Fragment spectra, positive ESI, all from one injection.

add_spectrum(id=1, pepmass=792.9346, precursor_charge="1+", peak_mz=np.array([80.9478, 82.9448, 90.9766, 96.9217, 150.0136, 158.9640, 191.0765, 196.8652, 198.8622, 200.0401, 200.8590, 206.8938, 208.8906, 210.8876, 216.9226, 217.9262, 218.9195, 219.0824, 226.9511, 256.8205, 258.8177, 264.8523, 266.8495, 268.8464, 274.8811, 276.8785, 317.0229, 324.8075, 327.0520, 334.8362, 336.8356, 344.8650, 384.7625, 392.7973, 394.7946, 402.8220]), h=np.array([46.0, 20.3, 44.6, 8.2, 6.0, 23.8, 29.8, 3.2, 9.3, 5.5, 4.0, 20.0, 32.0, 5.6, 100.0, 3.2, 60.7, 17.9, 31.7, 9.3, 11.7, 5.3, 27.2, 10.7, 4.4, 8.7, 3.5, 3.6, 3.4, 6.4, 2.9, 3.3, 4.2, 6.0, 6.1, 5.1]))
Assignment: Not annotated. Elutes at 35 s.

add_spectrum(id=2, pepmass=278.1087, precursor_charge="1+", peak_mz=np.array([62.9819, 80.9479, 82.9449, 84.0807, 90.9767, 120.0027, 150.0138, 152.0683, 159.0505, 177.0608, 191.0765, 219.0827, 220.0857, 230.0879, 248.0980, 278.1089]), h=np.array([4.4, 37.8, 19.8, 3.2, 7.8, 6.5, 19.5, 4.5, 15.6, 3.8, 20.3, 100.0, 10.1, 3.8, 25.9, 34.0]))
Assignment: No annotation. Elutes at 35 s.

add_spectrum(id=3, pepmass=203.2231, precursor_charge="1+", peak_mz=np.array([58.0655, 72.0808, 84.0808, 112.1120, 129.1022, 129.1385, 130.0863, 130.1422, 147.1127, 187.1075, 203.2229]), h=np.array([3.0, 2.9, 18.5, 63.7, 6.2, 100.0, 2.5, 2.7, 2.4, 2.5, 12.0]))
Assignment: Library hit: Spermine; C10H26N4; [M+H]+; NCCCNCCCCNCCCN. Compound class: Organic nitrogen compounds > Organonitrogen compounds. Elutes at 32 s.
Peak assignments: 58.0655 C3H8N+; 72.0808 C4H10N+; 84.0808 C5H10N+; 129.1385 C7H17N2+ from *CCCCNCCCN; 203.2229 C10H27N4+ (precursor)

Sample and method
Source given for the study: Mammalia
Instrument: Q Exactive
Extract: 50% methanol
Method: LC-MS/MS, Q Exactive, DDA
Material: in vitro digested food
Title: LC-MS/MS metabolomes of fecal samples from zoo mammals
Tags: Feces
Accession: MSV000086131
